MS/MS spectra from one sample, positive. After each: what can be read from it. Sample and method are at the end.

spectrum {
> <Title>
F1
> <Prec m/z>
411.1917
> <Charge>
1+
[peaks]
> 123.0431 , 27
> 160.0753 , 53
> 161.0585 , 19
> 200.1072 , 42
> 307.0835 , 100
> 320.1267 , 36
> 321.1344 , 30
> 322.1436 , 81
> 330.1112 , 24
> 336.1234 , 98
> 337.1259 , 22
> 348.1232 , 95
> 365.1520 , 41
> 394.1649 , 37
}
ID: Likely formula C23H26N2O5 ([M+H]+, ion C23H27N2O5+). Retention 310 s.
Annotated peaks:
  123.0431 C7H7O2+
  160.0753 C10H10NO+
  161.0585 C10H9O2+
  200.1072 C13H14NO+
  307.0835 C18H13NO4+•
  320.1267 C20H18NO3+
  321.1344 C20H19NO3+•
  322.1436 C20H20NO3+
  330.1112 C21H16NO3+
  336.1234 C20H18NO4+
  348.1232 C21H18NO4+
  394.1649 C23H24NO5+

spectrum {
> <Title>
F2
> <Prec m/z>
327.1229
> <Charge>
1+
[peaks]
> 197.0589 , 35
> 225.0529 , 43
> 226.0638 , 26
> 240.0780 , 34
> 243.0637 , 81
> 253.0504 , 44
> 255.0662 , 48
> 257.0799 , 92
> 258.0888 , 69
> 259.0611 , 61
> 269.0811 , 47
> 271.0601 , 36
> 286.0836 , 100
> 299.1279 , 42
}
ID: Likely formula C19H18O5 ([M+H]+, ion C19H19O5+). Retention 310 s.
Annotated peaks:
  197.0589 C13H9O2+
  225.0529 C14H9O3+
  240.0780 C15H12O3+•
  243.0637 C14H11O4+
  257.0799 C15H13O4+
  258.0888 C15H14O4+•
  269.0811 C16H13O4+
  271.0601 C15H11O5+
  286.0836 C16H14O5+•
  299.1279 C18H19O4+

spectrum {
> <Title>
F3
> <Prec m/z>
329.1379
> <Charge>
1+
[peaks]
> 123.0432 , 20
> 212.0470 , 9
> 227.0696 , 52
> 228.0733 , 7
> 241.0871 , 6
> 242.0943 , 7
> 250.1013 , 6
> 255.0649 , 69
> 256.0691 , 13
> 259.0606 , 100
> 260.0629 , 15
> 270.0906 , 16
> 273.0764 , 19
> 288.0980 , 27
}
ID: Ion formula C19H21O5+; adduct and structure open. Retention 320 s.
Annotated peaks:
  123.0432 C7H7O2+
  227.0696 C14H11O3+
  255.0649 C15H11O4+
  259.0606 C14H11O5+
  273.0764 C15H13O5+
  288.0980 C16H16O5+•

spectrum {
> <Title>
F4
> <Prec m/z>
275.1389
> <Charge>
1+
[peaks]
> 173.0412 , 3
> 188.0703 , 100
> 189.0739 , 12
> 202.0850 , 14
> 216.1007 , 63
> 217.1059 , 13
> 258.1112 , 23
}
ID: Likely formula C15H18N2O3 ([M+H]+, ion C15H19N2O3+). Retention 324 s.
Annotated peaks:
  188.0703 C11H10NO2+
  202.0850 C12H12NO2+
  216.1007 C13H14NO2+
  258.1112 C15H16NO3+

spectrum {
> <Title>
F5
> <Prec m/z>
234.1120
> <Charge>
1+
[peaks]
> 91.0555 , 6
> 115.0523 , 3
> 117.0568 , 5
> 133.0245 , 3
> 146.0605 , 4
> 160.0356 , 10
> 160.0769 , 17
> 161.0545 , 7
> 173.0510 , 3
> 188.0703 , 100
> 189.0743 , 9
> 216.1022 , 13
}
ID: Likely formula C13H15NO3 ([M+H]+, ion C13H16NO3+). Retention 332 s.
Candidates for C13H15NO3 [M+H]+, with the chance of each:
  15% Mecarbinate, CCOC(=O)c1c(C)n(C)c2ccc(O)cc12
  7% ethyl 3-(5-hydroxy-1H-indol-3-yl)propanoate, CCOC(=O)CCc1c[nH]c2ccc(O)cc12
  5% ethyl (Z)-4-(4-methylanilino)-4-oxobut-2-enoate, CCOC(=O)C=CC(=O)Nc1ccc(C)cc1
  73% not listed
Annotated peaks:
  146.0605 C9H8NO+
  188.0703 C11H10NO2+
  216.1022 C13H14NO2+

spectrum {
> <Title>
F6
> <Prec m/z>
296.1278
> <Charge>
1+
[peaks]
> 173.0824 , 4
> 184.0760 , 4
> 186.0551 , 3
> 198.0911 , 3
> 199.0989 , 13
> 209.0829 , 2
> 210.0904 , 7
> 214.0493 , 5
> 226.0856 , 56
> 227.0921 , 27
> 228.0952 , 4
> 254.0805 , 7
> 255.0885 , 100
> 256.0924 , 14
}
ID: Likely formula C18H17NO3 ([M+H]+, ion C18H18NO3+). Retention 340 s.
Annotated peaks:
  199.0989 C13H13NO+•
  210.0904 C14H12NO+
  214.0493 C12H8NO3+
  226.0856 C14H12NO2+
  227.0921 C14H13NO2+•
  254.0805 C15H12NO3+
  255.0885 C15H13NO3+•

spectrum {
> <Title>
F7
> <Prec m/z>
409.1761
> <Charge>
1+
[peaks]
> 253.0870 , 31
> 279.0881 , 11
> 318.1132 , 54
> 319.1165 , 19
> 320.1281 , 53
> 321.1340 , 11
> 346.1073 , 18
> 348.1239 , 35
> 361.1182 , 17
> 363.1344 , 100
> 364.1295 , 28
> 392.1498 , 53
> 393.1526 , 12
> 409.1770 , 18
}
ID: Ion formula C23H25N2O5+; adduct and structure open. Retention 343 s.
Annotated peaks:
  279.0881 C17H13NO3+•
  318.1132 C20H16NO3+
  320.1281 C20H18NO3+
  346.1073 C21H16NO4+
  348.1239 C21H18NO4+
  361.1182 C21H17N2O4+
  363.1344 C21H19N2O4+
  364.1295 C22H20O5+•
  392.1498 C23H22NO5+
  409.1770 precursor

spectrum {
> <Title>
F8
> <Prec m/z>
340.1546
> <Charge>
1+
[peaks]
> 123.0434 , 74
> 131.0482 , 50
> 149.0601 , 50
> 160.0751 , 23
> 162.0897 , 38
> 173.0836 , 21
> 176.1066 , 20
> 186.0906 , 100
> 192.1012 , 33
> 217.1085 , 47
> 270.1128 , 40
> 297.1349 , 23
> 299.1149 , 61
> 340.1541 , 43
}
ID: Ion formula C20H22NO4+; adduct and structure open. Retention 347 s.
Annotated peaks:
  123.0434 C7H7O2+
  131.0482 C9H7O+
  149.0601 C9H9O2+
  160.0751 C10H10NO+
  173.0836 C11H11NO+•
  176.1066 C11H14NO+
  186.0906 C12H12NO+
  192.1012 C11H14NO2+
  217.1085 C13H15NO2+•
  270.1128 C16H16NO3+
  297.1349 C18H19NO3+•
  299.1149 C17H17NO4+•
  340.1541 precursor

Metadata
Source given for the study: food metagenome
Mass spectrometer: maXis
Preparation in this study: Ethanol extraction of food; C18 reversed-phase UHPLC, Bruker maXis Impact QTOF, positive polarity LC-MS/MS.
Material: Betel_nut_leaf
Extract: ethanol
Method: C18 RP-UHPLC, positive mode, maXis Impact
Dataset: GFOP - Food - Plate23 candy complex
Tags: Global FoodOmics, GFOP, food, candy, complex foods, metabolome
